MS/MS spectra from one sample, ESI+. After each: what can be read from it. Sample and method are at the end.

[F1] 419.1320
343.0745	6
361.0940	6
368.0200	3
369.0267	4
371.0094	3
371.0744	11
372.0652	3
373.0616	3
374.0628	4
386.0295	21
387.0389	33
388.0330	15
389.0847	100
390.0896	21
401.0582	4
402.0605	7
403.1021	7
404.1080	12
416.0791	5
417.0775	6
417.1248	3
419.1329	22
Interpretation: Ion C21H23O9+, likely [M+H]+ of C21H22O9; structure open. Likely class: Flavonoids. Observed at 268 s.
Candidates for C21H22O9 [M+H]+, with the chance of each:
  11% Natsudaidain, COc1ccc(-c2oc3c(OC)c(OC)c(OC)c(OC)c3c(=O)c2O)cc1OC
  9% 8-Hydroxy-3,5,7,3',4',5'-hexamethoxyflavone, COc1cc(-c2oc3c(O)c(OC)cc(OC)c3c(=O)c2OC)cc(OC)c1OC
  4% Gardenin A, COc1cc(-c2cc(=O)c3c(O)c(OC)c(OC)c(OC)c3o2)cc(OC)c1OC
  76% not listed

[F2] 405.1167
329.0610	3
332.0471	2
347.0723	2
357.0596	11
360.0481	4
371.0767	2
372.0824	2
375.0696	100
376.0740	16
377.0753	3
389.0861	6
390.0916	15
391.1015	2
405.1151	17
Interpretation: Ion C20H21O9+, likely [M+H]+ of C20H20O9; structure open. Likely class: Flavonoids. Observed at 256 s.

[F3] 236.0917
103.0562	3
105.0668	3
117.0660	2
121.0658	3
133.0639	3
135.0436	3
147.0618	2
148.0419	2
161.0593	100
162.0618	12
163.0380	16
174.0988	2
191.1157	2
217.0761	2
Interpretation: Composition C12H14NO4+; not identified further. Observed at 190 s.

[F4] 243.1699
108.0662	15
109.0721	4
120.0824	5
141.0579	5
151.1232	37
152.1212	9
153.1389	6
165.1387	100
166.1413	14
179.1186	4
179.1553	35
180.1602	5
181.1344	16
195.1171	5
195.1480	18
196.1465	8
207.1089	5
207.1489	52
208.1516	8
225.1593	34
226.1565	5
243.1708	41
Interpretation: Ion C12H23N2O3+, likely [M+H]+ of C12H22N2O3; structure open. Observed at 197 s.

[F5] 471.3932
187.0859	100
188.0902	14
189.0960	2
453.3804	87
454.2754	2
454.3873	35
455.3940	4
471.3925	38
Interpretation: Ion C30H51N2O2+, likely [M+H]+ of C30H50N2O2; structure open. Observed at 521 s.

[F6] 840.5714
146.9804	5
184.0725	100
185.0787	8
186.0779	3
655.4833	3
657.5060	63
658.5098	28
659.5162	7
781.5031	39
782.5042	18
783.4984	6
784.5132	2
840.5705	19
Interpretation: Composition C44H84NNaO10P+; not identified further. Likely class: Glycerophospholipids. Observed at 490 s.

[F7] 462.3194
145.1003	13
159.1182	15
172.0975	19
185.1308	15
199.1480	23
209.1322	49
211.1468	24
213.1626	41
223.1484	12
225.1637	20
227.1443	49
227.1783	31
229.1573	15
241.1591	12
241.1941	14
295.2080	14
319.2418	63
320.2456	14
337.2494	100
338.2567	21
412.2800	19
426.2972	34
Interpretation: Composition C27H44NO5+; not identified further. Likely class: Steroids and steroid derivatives. Observed at 292 s.

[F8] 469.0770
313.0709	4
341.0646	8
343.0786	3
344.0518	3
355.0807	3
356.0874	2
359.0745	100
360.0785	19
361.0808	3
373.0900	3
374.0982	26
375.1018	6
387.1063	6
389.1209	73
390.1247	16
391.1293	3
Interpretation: Ion C20H21O11S+, likely [M+H]+ of C20H20O11S; structure open. Likely class: Flavonoids. Observed at 222 s.

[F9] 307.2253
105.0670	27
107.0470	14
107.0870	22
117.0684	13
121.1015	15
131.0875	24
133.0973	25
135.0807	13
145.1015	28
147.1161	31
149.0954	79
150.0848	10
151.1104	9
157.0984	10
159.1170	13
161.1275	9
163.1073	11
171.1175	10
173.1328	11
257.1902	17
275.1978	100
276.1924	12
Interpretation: Composition C19H31O3+; not identified further. Observed at 407 s.

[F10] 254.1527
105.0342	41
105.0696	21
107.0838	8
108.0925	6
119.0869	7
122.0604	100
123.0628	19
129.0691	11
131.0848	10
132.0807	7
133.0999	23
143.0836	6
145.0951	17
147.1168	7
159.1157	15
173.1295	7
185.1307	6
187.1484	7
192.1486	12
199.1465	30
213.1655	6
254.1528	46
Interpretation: Composition C17H20NO+; not identified further. Likely class: Benzene and substituted derivatives. Observed at 322 s.

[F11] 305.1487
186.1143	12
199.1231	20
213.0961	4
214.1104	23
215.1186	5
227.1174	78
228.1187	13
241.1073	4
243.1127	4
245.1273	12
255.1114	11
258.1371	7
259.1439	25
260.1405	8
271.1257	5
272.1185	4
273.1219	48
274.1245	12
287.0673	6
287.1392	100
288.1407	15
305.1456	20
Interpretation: Tentative composition C16H21N2O4+. Observed at 155 s.

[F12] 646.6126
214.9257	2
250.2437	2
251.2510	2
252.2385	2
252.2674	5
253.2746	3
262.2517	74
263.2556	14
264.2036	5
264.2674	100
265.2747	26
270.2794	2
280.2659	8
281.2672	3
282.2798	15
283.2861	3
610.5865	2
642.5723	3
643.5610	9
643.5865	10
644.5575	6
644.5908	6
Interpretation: Cer 42:3;O2, C42H79NO3, [M+H]+; ceramide by its class-specific fragments. Observed at 642 s.

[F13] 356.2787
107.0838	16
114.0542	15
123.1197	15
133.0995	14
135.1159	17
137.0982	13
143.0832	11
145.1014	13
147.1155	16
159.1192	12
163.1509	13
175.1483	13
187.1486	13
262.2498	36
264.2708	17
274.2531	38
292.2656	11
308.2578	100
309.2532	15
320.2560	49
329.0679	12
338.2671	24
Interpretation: Ion C20H38NO4+, likely [M+H]+ of C20H37NO4; structure open. Observed at 322 s.

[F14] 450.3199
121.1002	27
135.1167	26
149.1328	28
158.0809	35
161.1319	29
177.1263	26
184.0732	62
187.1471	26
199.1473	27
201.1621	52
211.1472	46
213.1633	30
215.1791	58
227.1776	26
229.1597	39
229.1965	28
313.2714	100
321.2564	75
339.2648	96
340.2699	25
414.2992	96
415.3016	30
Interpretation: C26H44NO5+ fits the precursor and fragments; [M+H]+ of C26H43NO5. Structure not assigned. Observed at 352 s.

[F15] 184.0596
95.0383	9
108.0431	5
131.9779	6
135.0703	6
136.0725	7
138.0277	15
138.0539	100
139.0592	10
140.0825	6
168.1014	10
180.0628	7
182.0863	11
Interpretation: Ion C8H10NO4+, likely [M+H]+ of C8H9NO4; structure open. Observed at 70 s.

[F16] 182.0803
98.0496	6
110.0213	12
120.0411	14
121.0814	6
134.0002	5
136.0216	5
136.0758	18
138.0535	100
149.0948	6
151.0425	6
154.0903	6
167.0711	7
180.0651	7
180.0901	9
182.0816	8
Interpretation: Ion C9H12NO3+, likely [M+H]+ of C9H11NO3; structure open. Observed at 69 s.

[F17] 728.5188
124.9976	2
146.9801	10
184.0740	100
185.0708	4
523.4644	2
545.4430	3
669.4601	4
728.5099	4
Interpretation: Ion C40H75NO8P+, likely [M+H]+ of C40H74NO8P; structure open. Likely class: Glycerophospholipids. Observed at 654 s.

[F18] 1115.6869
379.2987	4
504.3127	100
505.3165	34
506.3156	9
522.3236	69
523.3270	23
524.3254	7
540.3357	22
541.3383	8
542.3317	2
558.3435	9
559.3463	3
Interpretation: Composition C58H103N2O14S2+; not identified further. Observed at 289 s.
Candidates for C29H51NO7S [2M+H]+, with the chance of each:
  30% CC(CCCC(C)C1CCC2C3C(O)CC4CC(O)CCC4(C)C3CC(O)C12C)C(=O)NCCS(=O)(=O)O
  4% CC(CCCC(C)C1CCC2C3C(O)CC4CC(O)CC(O)C4(C)C3CCC12C)C(=O)NCCS(=O)(=O)O
  66% not listed

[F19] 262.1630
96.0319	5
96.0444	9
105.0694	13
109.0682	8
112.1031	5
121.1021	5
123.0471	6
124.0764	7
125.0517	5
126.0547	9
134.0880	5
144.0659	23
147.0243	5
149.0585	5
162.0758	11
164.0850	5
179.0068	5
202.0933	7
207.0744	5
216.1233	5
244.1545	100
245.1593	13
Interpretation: Composition C12H24NO5+; not identified further. Observed at 61 s.

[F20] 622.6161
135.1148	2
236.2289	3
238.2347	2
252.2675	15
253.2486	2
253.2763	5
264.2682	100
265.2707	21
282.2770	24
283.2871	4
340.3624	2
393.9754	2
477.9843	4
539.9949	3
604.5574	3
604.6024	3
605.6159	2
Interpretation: Ion C40H80NO3+, likely [M+H]+ of C40H79NO3; structure open. Likely class: Sphingolipids. Observed at 693 s.

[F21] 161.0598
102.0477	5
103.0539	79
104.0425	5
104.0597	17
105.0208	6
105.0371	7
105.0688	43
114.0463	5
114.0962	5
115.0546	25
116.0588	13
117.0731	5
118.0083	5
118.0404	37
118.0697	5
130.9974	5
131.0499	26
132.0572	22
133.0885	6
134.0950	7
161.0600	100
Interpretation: Ion C10H9O2+, likely [M+H]+ of C10H8O2; structure open. Observed at 248 s.
Candidates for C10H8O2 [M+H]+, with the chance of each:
  23% 6-Methylcoumarin, Cc1ccc2oc(=O)ccc2c1
  17% 7-Methylcoumarin, Cc1ccc2ccc(=O)oc2c1
  3% [(2S,3S)-3-hepta-1,2-dien-4,6-diynyloxiran-2-yl]methanol, C#CC#CC=C=CC1OC1CO
  57% not listed

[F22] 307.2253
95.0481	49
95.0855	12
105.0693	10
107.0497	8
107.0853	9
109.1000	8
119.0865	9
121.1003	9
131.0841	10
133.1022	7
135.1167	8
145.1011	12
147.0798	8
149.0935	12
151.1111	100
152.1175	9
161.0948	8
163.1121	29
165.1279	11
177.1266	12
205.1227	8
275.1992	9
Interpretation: Ion C19H31O3+, likely [M+H]+ of C19H30O3; structure open. Observed at 442 s.
Candidates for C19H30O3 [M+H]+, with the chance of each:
  14% CCC=CCC1C(=O)C=CC1CCCCCCCC(=O)OC
  8% methyl 9-(5-pentylfuran-2-yl)non-8-enoate, CCCCCc1ccc(C=CCCCCCCC(=O)OC)o1
  78% not listed

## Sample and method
Source given for the study: animalia
Mass spectrometer: maXis
Preparation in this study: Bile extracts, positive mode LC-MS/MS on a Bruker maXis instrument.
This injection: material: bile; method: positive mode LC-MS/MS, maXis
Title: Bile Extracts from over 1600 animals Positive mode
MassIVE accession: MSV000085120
